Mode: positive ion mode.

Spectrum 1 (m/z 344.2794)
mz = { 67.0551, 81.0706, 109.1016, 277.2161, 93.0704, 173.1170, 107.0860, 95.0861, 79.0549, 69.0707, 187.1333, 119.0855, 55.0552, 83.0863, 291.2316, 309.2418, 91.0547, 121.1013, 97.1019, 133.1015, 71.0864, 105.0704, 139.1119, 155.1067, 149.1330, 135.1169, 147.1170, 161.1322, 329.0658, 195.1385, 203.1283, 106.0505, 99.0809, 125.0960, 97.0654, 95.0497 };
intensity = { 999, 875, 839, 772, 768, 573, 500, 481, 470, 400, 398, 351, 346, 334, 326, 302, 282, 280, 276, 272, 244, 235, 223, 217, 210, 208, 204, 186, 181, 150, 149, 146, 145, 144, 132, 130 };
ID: Ion C19H38NO4+, likely [M+NH4]+ of C19H34O4; structure open. Class: Fatty Acyls. Confidence 0.98. Energy setting: 27.5.
Assigned peaks: m/z 55.0552 C4H7+; m/z 67.0551 C5H7+; m/z 69.0707 C5H9+; m/z 71.0864 C5H11+; m/z 79.0549 C6H7+; m/z 81.0706 C6H9+; m/z 83.0863 C6H11+; m/z 91.0547 C7H7+; m/z 93.0704 C7H9+; m/z 95.0497 C6H7O+; m/z 95.0861 C7H11+; m/z 97.0654 C6H9O+; m/z 97.1019 C7H13+; m/z 99.0809 C6H11O+; m/z 105.0704 C8H9+; m/z 107.0860 C8H11+; m/z 109.1016 C8H13+; m/z 119.0855 C9H11+; m/z 121.1013 C9H13+; m/z 125.0960 C8H13O+; m/z 133.1015 C10H13+; m/z 135.1169 C10H15+; m/z 139.1119 C9H15O+; m/z 147.1170 C11H15+; m/z 149.1330 C11H17+; m/z 155.1067 C9H15O2+; m/z 161.1322 C12H17+; m/z 173.1170 C9H17O3+; m/z 187.1333 C10H19O3+; m/z 203.1283 C10H19O4+; m/z 277.2161 C18H29O2+ (CH9NO2 lost); m/z 291.2316 C19H31O2+ (2 H2O + NH3 lost); m/z 309.2418 C19H33O3+ (H2O + NH3 lost)

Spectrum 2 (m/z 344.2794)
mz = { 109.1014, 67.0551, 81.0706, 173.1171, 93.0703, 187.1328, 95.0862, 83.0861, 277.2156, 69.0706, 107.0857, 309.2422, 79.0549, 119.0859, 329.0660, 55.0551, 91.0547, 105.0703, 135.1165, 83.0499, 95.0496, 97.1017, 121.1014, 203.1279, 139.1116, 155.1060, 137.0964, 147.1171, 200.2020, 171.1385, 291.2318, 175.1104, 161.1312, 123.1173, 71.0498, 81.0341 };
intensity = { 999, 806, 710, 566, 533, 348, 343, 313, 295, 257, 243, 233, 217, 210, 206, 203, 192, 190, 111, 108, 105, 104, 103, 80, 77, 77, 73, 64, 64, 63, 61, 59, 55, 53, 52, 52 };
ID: Ion C19H38NO4+, likely [M+NH4]+ of C19H34O4; structure open. Class: Fatty Acyls. Confidence 0.97. Energy setting: 27.5.
Assigned peaks: m/z 55.0551 C4H7+; m/z 67.0551 C5H7+; m/z 69.0706 C5H9+; m/z 71.0498 C4H7O+; m/z 79.0549 C6H7+; m/z 81.0341 C5H5O+; m/z 81.0706 C6H9+; m/z 83.0499 C5H7O+; m/z 83.0861 C6H11+; m/z 91.0547 C7H7+; m/z 93.0703 C7H9+; m/z 95.0496 C6H7O+; m/z 95.0862 C7H11+; m/z 97.1017 C7H13+; m/z 105.0703 C8H9+; m/z 107.0857 C8H11+; m/z 109.1014 C8H13+; m/z 119.0859 C9H11+; m/z 121.1014 C9H13+; m/z 123.1173 C9H15+; m/z 135.1165 C10H15+; m/z 137.0964 C9H13O+; m/z 139.1116 C9H15O+; m/z 147.1171 C11H15+; m/z 155.1060 C9H15O2+; m/z 171.1385 C10H19O2+; m/z 173.1171 C9H17O3+; m/z 187.1328 C10H19O3+; m/z 200.2020 C12H26NO+; m/z 203.1279 C10H19O4+; m/z 277.2156 C18H29O2+ (CH9NO2 lost); m/z 291.2318 C19H31O2+ (2 H2O + NH3 lost); m/z 309.2422 C19H33O3+ (H2O + NH3 lost)

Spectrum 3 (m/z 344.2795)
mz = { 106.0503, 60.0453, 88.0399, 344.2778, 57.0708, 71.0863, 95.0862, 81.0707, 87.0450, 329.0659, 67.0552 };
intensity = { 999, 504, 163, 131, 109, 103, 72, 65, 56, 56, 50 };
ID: [M+H]+ of Ser-C16:0 (C19H37NO4); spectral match. CCCCCCCCCCCCCCCC(=O)NC(CO)C(=O)O Chain isomers are possible. Energy setting: 27.5.
Assigned peaks: m/z 57.0708 C4H9+; m/z 60.0453 C2H6NO+; m/z 67.0552 C5H7+; m/z 71.0863 C5H11+; m/z 81.0707 C6H9+; m/z 88.0399 C3H6NO2+; m/z 95.0862 C7H11+; m/z 106.0503 C3H8NO3+; m/z 344.2778 precursor

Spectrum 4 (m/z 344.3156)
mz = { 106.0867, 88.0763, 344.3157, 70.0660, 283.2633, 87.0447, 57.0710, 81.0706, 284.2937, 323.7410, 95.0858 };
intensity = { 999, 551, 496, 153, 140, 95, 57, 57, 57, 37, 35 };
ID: Ion C20H42NO3+, likely [M+H]+ of C20H41NO3; structure open. Class: Fatty Acyls. Confidence 0.96. Energy setting: 27.5.
Candidates for C20H41NO3 [M+H]+, with the chance of each: N,N-bis(2-hydroxyethyl)hexadecanamide, CCCCCCCCCCCCCCCC(=O)N(CCO)CCO (28%); something else (72%)
Assigned peaks: m/z 70.0660 C4H8N+; m/z 81.0706 C6H9+; m/z 87.0447 C4H7O2+; m/z 88.0763 C4H10NO+; m/z 106.0867 C4H12NO2+; m/z 283.2633 C18H35O2+ (C2H7NO lost); m/z 344.3157 precursor

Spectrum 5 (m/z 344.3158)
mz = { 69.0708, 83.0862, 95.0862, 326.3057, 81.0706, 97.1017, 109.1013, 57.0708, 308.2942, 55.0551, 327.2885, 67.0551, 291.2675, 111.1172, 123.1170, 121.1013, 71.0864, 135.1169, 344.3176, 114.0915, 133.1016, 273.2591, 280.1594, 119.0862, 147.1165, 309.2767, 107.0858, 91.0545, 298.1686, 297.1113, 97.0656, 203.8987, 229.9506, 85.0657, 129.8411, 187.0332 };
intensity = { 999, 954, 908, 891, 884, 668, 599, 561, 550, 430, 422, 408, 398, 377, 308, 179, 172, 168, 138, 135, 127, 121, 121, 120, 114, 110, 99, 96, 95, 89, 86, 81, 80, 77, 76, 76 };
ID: Ion formula C20H42NO3+; adduct and structure open. Class: Fatty Acyls. Confidence 1.00. Energy setting: 27.5.
Assigned peaks: m/z 55.0551 C4H7+; m/z 57.0708 C4H9+; m/z 67.0551 C5H7+; m/z 69.0708 C5H9+; m/z 71.0864 C5H11+; m/z 81.0706 C6H9+; m/z 83.0862 C6H11+; m/z 85.0657 C5H9O+; m/z 91.0545 C7H7+; m/z 95.0862 C7H11+; m/z 97.0656 C6H9O+; m/z 97.1017 C7H13+; m/z 107.0858 C8H11+; m/z 109.1013 C8H13+; m/z 111.1172 C8H15+; m/z 119.0862 C9H11+; m/z 121.1013 C9H13+; m/z 123.1170 C9H15+; m/z 133.1016 C10H13+; m/z 135.1169 C10H15+; m/z 147.1165 C11H15+; m/z 273.2591 C20H33+ (H9NO3 lost); m/z 291.2675 C20H35O+ (2 H2O + NH3 lost); m/z 308.2942 C20H38NO+ (2 H2O lost); m/z 326.3057 C20H40NO2+ (H2O lost); m/z 327.2885 C20H39O3+ (NH3 lost); m/z 344.3176 precursor

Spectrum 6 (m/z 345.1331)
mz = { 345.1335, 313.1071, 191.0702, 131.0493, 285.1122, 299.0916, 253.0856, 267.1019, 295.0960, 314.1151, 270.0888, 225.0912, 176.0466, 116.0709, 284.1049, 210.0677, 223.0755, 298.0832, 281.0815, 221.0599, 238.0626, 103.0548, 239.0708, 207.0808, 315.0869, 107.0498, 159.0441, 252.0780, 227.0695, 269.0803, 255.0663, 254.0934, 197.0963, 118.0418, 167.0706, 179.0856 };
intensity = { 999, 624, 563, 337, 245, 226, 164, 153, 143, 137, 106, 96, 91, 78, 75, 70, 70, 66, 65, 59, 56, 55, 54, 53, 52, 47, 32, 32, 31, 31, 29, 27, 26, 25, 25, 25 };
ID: Ion formula C19H21O6+; adduct and structure open. Confidence 0.99. Energy setting: 27.5.
Assigned peaks: m/z 103.0548 C8H7+; m/z 107.0498 C7H7O+; m/z 131.0493 C9H7O+; m/z 159.0441 C10H7O2+; m/z 176.0466 C10H8O3+•; m/z 191.0702 C11H11O3+; m/z 197.0963 C14H13O+; m/z 207.0808 C15H11O+; m/z 210.0677 C14H10O2+•; m/z 223.0755 C15H11O2+; m/z 225.0912 C15H13O2+; m/z 227.0695 C14H11O3+; m/z 239.0708 C15H11O3+; m/z 253.0856 C16H13O3+ (C3H8O3 lost); m/z 255.0663 C15H11O4+ (C4H10O2 lost); m/z 267.1019 C17H15O3+ (C2H6O3 lost); m/z 269.0803 C16H13O4+ (C3H8O2 lost); m/z 270.0888 C16H14O4+•; m/z 281.0815 C17H13O4+ (C2H8O2 lost); m/z 284.1049 C17H16O4+•; m/z 285.1122 C17H17O4+ (C2H4O2 lost); m/z 295.0960 C18H15O4+ (CH6O2 lost); m/z 298.0832 C17H14O5+•; m/z 299.0916 C17H15O5+ (C2H6O lost); m/z 313.1071 C18H17O5+ (CH4O lost); m/z 314.1151 C18H18O5+•; m/z 315.0869 C17H15O6+ (C2H6 lost); m/z 345.1335 precursor

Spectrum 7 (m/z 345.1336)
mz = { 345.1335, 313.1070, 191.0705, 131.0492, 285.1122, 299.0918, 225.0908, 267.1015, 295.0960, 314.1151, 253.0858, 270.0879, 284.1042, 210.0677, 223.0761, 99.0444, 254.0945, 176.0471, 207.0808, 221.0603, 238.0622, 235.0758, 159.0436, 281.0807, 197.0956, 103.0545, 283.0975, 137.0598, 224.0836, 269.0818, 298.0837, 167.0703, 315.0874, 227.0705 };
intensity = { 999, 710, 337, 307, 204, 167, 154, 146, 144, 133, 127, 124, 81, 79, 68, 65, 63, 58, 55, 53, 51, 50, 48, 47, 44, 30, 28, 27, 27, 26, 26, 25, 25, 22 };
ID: Ion formula C19H21O6+; adduct and structure open. Confidence 0.99. Energy setting: 27.5.
Assigned peaks: m/z 99.0444 C5H7O2+; m/z 103.0545 C8H7+; m/z 131.0492 C9H7O+; m/z 159.0436 C10H7O2+; m/z 191.0705 C11H11O3+; m/z 197.0956 C14H13O+; m/z 207.0808 C15H11O+; m/z 210.0677 C14H10O2+•; m/z 223.0761 C15H11O2+; m/z 225.0908 C15H13O2+; m/z 235.0758 C16H11O2+; m/z 253.0858 C16H13O3+ (C3H8O3 lost); m/z 267.1015 C17H15O3+ (C2H6O3 lost); m/z 270.0879 C16H14O4+•; m/z 281.0807 C17H13O4+ (C2H8O2 lost); m/z 284.1042 C17H16O4+•; m/z 285.1122 C17H17O4+ (C2H4O2 lost); m/z 295.0960 C18H15O4+ (CH6O2 lost); m/z 299.0918 C17H15O5+ (C2H6O lost); m/z 313.1070 C18H17O5+ (CH4O lost); m/z 314.1151 C18H18O5+•; m/z 345.1335 precursor

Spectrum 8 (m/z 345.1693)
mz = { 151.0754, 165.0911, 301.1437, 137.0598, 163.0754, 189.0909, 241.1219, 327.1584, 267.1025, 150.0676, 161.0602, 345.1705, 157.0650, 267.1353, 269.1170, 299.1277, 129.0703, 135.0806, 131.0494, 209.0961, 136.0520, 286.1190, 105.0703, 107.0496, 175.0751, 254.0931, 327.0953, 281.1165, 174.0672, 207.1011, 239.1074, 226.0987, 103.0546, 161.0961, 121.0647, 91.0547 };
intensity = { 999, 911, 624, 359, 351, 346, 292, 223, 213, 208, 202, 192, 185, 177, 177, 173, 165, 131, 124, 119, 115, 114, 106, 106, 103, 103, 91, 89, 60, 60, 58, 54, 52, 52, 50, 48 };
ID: Ion formula C20H25O5+; adduct and structure open. Confidence 1.00. Energy setting: 27.5.
Assigned peaks: m/z 91.0547 C7H7+; m/z 103.0546 C8H7+; m/z 105.0703 C8H9+; m/z 107.0496 C7H7O+; m/z 121.0647 C8H9O+; m/z 129.0703 C10H9+; m/z 131.0494 C9H7O+; m/z 135.0806 C9H11O+; m/z 136.0520 C8H8O2+•; m/z 137.0598 C8H9O2+; m/z 150.0676 C9H10O2+•; m/z 151.0754 C9H11O2+; m/z 157.0650 C11H9O+; m/z 161.0602 C10H9O2+; m/z 161.0961 C11H13O+; m/z 163.0754 C10H11O2+; m/z 165.0911 C10H13O2+; m/z 175.0751 C11H11O2+; m/z 189.0909 C12H13O2+; m/z 207.1011 C12H15O3+; m/z 209.0961 C15H13O+; m/z 239.1074 C16H15O2+; m/z 241.1219 C16H17O2+; m/z 254.0931 C16H14O3+•; m/z 267.1025 C17H15O3+ (C3H10O2 lost); m/z 269.1170 C17H17O3+ (C3H8O2 lost); m/z 281.1165 C18H17O3+ (C2H8O2 lost); m/z 286.1190 C17H18O4+•; m/z 299.1277 C18H19O4+ (C2H6O lost); m/z 301.1437 C18H21O4+ (C2H4O lost); m/z 327.1584 C20H23O4+ (H2O lost); m/z 345.1705 precursor

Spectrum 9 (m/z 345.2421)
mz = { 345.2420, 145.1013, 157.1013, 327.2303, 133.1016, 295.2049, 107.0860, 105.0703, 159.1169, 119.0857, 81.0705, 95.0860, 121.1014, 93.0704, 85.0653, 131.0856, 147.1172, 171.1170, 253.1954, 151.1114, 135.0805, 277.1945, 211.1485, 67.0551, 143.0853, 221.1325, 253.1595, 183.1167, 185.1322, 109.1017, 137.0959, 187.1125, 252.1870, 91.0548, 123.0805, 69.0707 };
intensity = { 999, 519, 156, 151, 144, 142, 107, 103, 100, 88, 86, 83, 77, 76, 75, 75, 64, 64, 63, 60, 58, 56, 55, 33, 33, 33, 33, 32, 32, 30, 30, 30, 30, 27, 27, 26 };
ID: Ion formula C22H33O3+; adduct and structure open. Confidence 1.00. Energy setting: 27.5.
Candidates, with the chance of each: COC1CC2(C)C(CCC3C4CCC(C(C)=O)C4(C)CC(=O)C32)CC1O as [M+H-H2O]+ (7%); COC1C=C2CC(O)CCC2(C)C2CCC3(C)C(C(C)=O)=CCC3C12 as [M+H]+ (3%); something else (90%)
Assigned peaks: m/z 67.0551 C5H7+; m/z 69.0707 C5H9+; m/z 81.0705 C6H9+; m/z 85.0653 C5H9O+; m/z 91.0548 C7H7+; m/z 93.0704 C7H9+; m/z 95.0860 C7H11+; m/z 105.0703 C8H9+; m/z 107.0860 C8H11+; m/z 109.1017 C8H13+; m/z 119.0857 C9H11+; m/z 121.1014 C9H13+; m/z 123.0805 C8H11O+; m/z 131.0856 C10H11+; m/z 133.1016 C10H13+; m/z 135.0805 C9H11O+; m/z 137.0959 C9H13O+; m/z 143.0853 C11H11+; m/z 145.1013 C11H13+; m/z 147.1172 C11H15+; m/z 151.1114 C10H15O+; m/z 157.1013 C12H13+; m/z 159.1169 C12H15+; m/z 171.1170 C13H15+; m/z 183.1167 C14H15+; m/z 185.1322 C14H17+; m/z 187.1125 C13H15O+; m/z 211.1485 C16H19+; m/z 253.1954 C19H25+ (C3H8O3 lost); m/z 277.1945 C21H25+ (CH8O3 lost); m/z 295.2049 C21H27O+ (CH6O2 lost); m/z 345.2420 precursor

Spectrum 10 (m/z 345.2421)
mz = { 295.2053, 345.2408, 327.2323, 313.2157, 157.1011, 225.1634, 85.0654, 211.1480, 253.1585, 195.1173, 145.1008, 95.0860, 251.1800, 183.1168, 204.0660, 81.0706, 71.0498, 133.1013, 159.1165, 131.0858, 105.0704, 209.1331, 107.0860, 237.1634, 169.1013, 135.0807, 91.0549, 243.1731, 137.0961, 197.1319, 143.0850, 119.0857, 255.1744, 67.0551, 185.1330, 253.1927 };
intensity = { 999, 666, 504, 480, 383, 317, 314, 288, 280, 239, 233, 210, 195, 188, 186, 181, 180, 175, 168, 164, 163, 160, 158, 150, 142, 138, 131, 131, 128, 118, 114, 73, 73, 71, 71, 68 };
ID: Ion formula C22H33O3+; adduct and structure open. Confidence 1.00. Energy setting: 27.5.
Assigned peaks: m/z 67.0551 C5H7+; m/z 71.0498 C4H7O+; m/z 81.0706 C6H9+; m/z 85.0654 C5H9O+; m/z 91.0549 C7H7+; m/z 95.0860 C7H11+; m/z 105.0704 C8H9+; m/z 107.0860 C8H11+; m/z 119.0857 C9H11+; m/z 131.0858 C10H11+; m/z 133.1013 C10H13+; m/z 135.0807 C9H11O+; m/z 137.0961 C9H13O+; m/z 143.0850 C11H11+; m/z 145.1008 C11H13+; m/z 157.1011 C12H13+; m/z 159.1165 C12H15+; m/z 169.1013 C13H13+; m/z 183.1168 C14H15+; m/z 185.1330 C14H17+; m/z 197.1319 C15H17+; m/z 211.1480 C16H19+; m/z 225.1634 C17H21+; m/z 251.1800 C19H23+ (C3H10O3 lost); m/z 255.1744 C18H23O+ (C4H10O2 lost); m/z 295.2053 C21H27O+ (CH6O2 lost); m/z 313.2157 C21H29O2+ (CH4O lost); m/z 327.2323 C22H31O2+ (H2O lost); m/z 345.2408 precursor

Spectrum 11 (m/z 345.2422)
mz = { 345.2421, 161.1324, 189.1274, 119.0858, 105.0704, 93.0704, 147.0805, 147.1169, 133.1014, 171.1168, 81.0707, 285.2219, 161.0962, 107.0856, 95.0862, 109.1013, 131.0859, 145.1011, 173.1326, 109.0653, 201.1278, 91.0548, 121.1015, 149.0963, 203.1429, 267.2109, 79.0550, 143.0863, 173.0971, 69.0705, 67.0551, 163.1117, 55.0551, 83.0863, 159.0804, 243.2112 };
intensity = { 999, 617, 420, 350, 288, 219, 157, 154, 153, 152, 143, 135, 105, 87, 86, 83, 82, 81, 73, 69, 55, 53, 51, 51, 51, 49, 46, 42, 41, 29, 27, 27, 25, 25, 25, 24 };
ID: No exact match. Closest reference: FA 20:4;O ([M+H-H2O]+ 303.2319), shifted by +42.0106 (+C2H2O). Ion formula C22H33O3+. The formula is firmer than the structure. Energy setting: 27.5.
Assigned peaks: m/z 55.0551 C4H7+; m/z 67.0551 C5H7+; m/z 69.0705 C5H9+; m/z 79.0550 C6H7+; m/z 81.0707 C6H9+; m/z 83.0863 C6H11+; m/z 91.0548 C7H7+; m/z 93.0704 C7H9+; m/z 95.0862 C7H11+; m/z 105.0704 C8H9+; m/z 107.0856 C8H11+; m/z 109.0653 C7H9O+; m/z 109.1013 C8H13+; m/z 119.0858 C9H11+; m/z 121.1015 C9H13+; m/z 131.0859 C10H11+; m/z 133.1014 C10H13+; m/z 143.0863 C11H11+; m/z 145.1011 C11H13+; m/z 147.0805 C10H11O+; m/z 147.1169 C11H15+; m/z 149.0963 C10H13O+; m/z 159.0804 C11H11O+; m/z 161.0962 C11H13O+; m/z 161.1324 C12H17+; m/z 163.1117 C11H15O+; m/z 171.1168 C13H15+; m/z 173.0971 C12H13O+; m/z 173.1326 C13H17+; m/z 189.1274 C13H17O+; m/z 201.1278 C14H17O+; m/z 203.1429 C14H19O+; m/z 285.2219 C20H29O+ (C2H4O2 lost); m/z 345.2421 precursor

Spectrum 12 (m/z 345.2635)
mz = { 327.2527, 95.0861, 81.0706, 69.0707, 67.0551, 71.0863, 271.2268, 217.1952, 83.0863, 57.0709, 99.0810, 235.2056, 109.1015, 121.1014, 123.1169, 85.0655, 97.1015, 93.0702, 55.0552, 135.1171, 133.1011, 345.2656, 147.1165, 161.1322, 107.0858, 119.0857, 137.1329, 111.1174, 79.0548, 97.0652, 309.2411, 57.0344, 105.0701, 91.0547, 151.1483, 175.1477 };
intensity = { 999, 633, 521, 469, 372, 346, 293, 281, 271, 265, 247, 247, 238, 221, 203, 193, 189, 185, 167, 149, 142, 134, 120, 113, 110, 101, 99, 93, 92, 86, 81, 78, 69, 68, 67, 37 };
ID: Ion C19H37O5+, likely [M+H]+ of C19H36O5; structure open. Confidence 0.96. Energy setting: 27.5.
Assigned peaks: m/z 55.0552 C4H7+; m/z 57.0344 C3H5O+; m/z 57.0709 C4H9+; m/z 67.0551 C5H7+; m/z 69.0707 C5H9+; m/z 71.0863 C5H11+; m/z 79.0548 C6H7+; m/z 81.0706 C6H9+; m/z 83.0863 C6H11+; m/z 85.0655 C5H9O+; m/z 91.0547 C7H7+; m/z 93.0702 C7H9+; m/z 95.0861 C7H11+; m/z 97.0652 C6H9O+; m/z 97.1015 C7H13+; m/z 99.0810 C6H11O+; m/z 105.0701 C8H9+; m/z 107.0858 C8H11+; m/z 109.1015 C8H13+; m/z 111.1174 C8H15+; m/z 119.0857 C9H11+; m/z 121.1014 C9H13+; m/z 123.1169 C9H15+; m/z 133.1011 C10H13+; m/z 135.1171 C10H15+; m/z 137.1329 C10H17+; m/z 147.1165 C11H15+; m/z 151.1483 C11H19+; m/z 161.1322 C12H17+; m/z 217.1952 C16H25+; m/z 235.2056 C16H27O+; m/z 271.2268 C16H31O3+ (C3H6O2 lost); m/z 327.2527 C19H35O4+ (H2O lost); m/z 345.2656 precursor

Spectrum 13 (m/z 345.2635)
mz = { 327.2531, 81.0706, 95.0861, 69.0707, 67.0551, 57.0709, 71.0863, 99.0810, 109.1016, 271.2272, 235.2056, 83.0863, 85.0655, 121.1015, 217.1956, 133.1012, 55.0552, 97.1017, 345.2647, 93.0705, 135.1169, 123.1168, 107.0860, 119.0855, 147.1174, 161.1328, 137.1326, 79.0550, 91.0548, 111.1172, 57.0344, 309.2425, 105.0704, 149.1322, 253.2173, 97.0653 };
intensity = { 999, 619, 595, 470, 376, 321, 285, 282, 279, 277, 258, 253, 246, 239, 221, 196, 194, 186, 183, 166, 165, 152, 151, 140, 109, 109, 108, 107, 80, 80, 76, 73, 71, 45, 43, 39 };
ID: Ion C19H37O5+, likely [M+H]+ of C19H36O5; structure open. Confidence 0.96. Energy setting: 27.5.
Assigned peaks: m/z 55.0552 C4H7+; m/z 57.0344 C3H5O+; m/z 57.0709 C4H9+; m/z 67.0551 C5H7+; m/z 69.0707 C5H9+; m/z 71.0863 C5H11+; m/z 79.0550 C6H7+; m/z 81.0706 C6H9+; m/z 83.0863 C6H11+; m/z 85.0655 C5H9O+; m/z 91.0548 C7H7+; m/z 93.0705 C7H9+; m/z 95.0861 C7H11+; m/z 97.1017 C7H13+; m/z 99.0810 C6H11O+; m/z 105.0704 C8H9+; m/z 107.0860 C8H11+; m/z 109.1016 C8H13+; m/z 111.1172 C8H15+; m/z 119.0855 C9H11+; m/z 121.1015 C9H13+; m/z 123.1168 C9H15+; m/z 133.1012 C10H13+; m/z 135.1169 C10H15+; m/z 137.1326 C10H17+; m/z 147.1174 C11H15+; m/z 149.1322 C11H17+; m/z 161.1328 C12H17+; m/z 217.1956 C16H25+; m/z 235.2056 C16H27O+; m/z 253.2173 C16H29O2+ (C3H8O3 lost); m/z 271.2272 C16H31O3+ (C3H6O2 lost); m/z 309.2425 C19H33O3+ (2 H2O lost); m/z 327.2531 C19H35O4+ (H2O lost); m/z 345.2647 precursor

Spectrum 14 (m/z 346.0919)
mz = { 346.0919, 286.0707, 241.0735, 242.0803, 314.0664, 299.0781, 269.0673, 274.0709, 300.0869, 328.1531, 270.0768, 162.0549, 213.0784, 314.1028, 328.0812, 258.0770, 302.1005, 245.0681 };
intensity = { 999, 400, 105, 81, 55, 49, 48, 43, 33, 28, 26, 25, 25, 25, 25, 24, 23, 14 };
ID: Ion C17H16NO7+, likely [M+H]+ of C17H15NO7; structure open. Confidence 0.79. Energy setting: 27.5.
Assigned peaks: m/z 162.0549 C9H8NO2+; m/z 241.0735 C14H11NO3+•; m/z 242.0803 C14H12NO3+; m/z 258.0770 C14H12NO4+ (C3H4O3 lost); m/z 269.0673 C15H11NO4+•; m/z 270.0768 C15H12NO4+ (C2H4O3 lost); m/z 274.0709 C14H12NO5+ (C3H4O2 lost); m/z 286.0707 C15H12NO5+ (C2H4O2 lost); m/z 299.0781 C16H13NO5+•; m/z 300.0869 C16H14NO5+ (CH2O2 lost); m/z 314.0664 C16H12NO6+ (CH4O lost); m/z 328.0812 C17H14NO6+ (H2O lost); m/z 346.0919 precursor

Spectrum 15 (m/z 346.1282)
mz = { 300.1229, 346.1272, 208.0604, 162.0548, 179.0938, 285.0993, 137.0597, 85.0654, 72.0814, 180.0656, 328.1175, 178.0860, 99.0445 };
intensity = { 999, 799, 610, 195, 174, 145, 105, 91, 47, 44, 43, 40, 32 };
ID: Ion C18H20NO6+, likely [M+H]+ of C18H19NO6; structure open. Confidence 0.97. Energy setting: 27.5.
Candidates for C18H19NO6 [M+H]+, with the chance of each: COc1ccc(C2NC(C(=O)O)Cc3cc(O)c(O)cc32)cc1OC (11%); COc1ccc(CC2NC(C(=O)O)Cc3cc(O)c(O)cc32)cc1O (4%); something else (85%)
Assigned peaks: m/z 72.0814 C4H10N+; m/z 85.0654 C5H9O+; m/z 137.0597 C8H9O2+; m/z 162.0548 C9H8NO2+; m/z 178.0860 C10H12NO2+; m/z 179.0938 C10H13NO2+•; m/z 180.0656 C9H10NO3+; m/z 208.0604 C10H10NO4+; m/z 285.0993 C16H15NO4+•; m/z 300.1229 C17H18NO4+ (CH2O2 lost); m/z 328.1175 C18H18NO5+ (H2O lost); m/z 346.1272 precursor

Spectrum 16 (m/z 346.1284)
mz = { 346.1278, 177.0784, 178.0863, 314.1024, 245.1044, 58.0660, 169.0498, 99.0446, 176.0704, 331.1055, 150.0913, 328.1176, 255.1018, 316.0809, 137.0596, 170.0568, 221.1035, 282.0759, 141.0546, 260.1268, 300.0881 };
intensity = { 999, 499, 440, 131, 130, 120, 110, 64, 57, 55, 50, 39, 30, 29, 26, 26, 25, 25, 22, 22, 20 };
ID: Ion C18H20NO6+, likely [M+H]+ of C18H19NO6; structure open. Confidence 0.84. Energy setting: 27.5.
Assigned peaks: m/z 58.0660 C3H8N+; m/z 99.0446 C5H7O2+; m/z 137.0596 C8H9O2+; m/z 141.0546 C7H9O3+; m/z 150.0913 C9H12NO+; m/z 169.0498 C8H9O4+; m/z 176.0704 C10H10NO2+; m/z 177.0784 C10H11NO2+•; m/z 178.0863 C10H12NO2+; m/z 245.1044 C14H15NO3+•; m/z 255.1018 C16H15O3+ (C2H5NO3 lost); m/z 282.0759 C16H12NO4+ (C2H8O2 lost); m/z 300.0881 C16H14NO5+ (C2H6O lost); m/z 314.1024 C17H16NO5+ (CH4O lost); m/z 316.0809 C16H14NO6+ (C2H6 lost); m/z 328.1176 C18H18NO5+ (H2O lost); m/z 331.1055 C17H17NO6+•; m/z 346.1278 precursor

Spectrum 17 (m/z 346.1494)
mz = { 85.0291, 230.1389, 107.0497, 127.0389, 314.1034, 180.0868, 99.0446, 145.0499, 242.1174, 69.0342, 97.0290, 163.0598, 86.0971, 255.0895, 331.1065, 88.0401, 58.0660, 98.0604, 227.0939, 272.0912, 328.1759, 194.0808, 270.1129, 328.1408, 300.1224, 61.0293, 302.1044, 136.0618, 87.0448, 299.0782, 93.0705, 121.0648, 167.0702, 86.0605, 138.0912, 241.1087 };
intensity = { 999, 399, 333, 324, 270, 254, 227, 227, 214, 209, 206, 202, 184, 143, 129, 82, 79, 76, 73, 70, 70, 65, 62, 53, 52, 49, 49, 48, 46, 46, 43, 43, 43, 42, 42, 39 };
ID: Ion formula C15H24NO8+; adduct and structure open. Confidence 0.98. Energy setting: 27.5.
Assigned peaks: m/z 61.0293 C2H5O2+; m/z 69.0342 C4H5O+; m/z 85.0291 C4H5O2+; m/z 87.0448 C4H7O2+; m/z 93.0705 C7H9+; m/z 97.0290 C5H5O2+; m/z 99.0446 C5H7O2+; m/z 107.0497 C7H7O+; m/z 121.0648 C8H9O+; m/z 127.0389 C6H7O3+; m/z 145.0499 C6H9O4+; m/z 163.0598 C6H11O5+; m/z 167.0702 C9H11O3+; m/z 180.0868 C6H14NO5+; m/z 194.0808 C10H12NO3+; m/z 230.1389 C11H20NO4+; m/z 255.0895 C15H13NO3+•

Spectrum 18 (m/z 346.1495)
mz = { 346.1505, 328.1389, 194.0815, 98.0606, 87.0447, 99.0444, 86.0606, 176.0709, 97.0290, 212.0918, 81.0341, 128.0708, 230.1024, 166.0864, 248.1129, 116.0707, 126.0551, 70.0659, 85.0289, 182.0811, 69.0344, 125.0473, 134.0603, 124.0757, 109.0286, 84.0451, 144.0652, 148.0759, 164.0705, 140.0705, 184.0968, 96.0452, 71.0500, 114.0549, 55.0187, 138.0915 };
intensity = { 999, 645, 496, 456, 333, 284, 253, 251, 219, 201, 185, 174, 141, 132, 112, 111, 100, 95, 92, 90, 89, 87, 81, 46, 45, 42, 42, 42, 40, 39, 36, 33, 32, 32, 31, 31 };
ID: Tentative composition C15H24NO8+. Confidence 0.83. Energy setting: 27.5.
Assigned peaks: m/z 55.0187 C3H3O+; m/z 69.0344 C4H5O+; m/z 70.0659 C4H8N+; m/z 71.0500 C4H7O+; m/z 81.0341 C5H5O+; m/z 84.0451 C4H6NO+; m/z 85.0289 C4H5O2+; m/z 86.0606 C4H8NO+; m/z 87.0447 C4H7O2+; m/z 96.0452 C5H6NO+; m/z 97.0290 C5H5O2+; m/z 98.0606 C5H8NO+; m/z 99.0444 C5H7O2+; m/z 109.0286 C6H5O2+; m/z 114.0549 C5H8NO2+; m/z 116.0707 C5H10NO2+; m/z 124.0757 C7H10NO+; m/z 125.0473 C6H7NO2+•; m/z 126.0551 C6H8NO2+; m/z 128.0708 C6H10NO2+; m/z 134.0603 C8H8NO+; m/z 138.0915 C8H12NO+; m/z 140.0705 C7H10NO2+; m/z 144.0652 C6H10NO3+; m/z 148.0759 C9H10NO+; m/z 164.0705 C9H10NO2+; m/z 166.0864 C9H12NO2+; m/z 176.0709 C10H10NO2+; m/z 182.0811 C9H12NO3+; m/z 184.0968 C9H14NO3+; m/z 194.0815 C10H12NO3+; m/z 212.0918 C10H14NO4+; m/z 230.1024 C10H16NO5+; m/z 248.1129 C10H18NO6+ (C5H6O2 lost); m/z 328.1389 C15H22NO7+ (H2O lost); m/z 346.1505 precursor

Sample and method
Species named by the depositors: Coptis chinensis
Acquired on: Q Exactive
Data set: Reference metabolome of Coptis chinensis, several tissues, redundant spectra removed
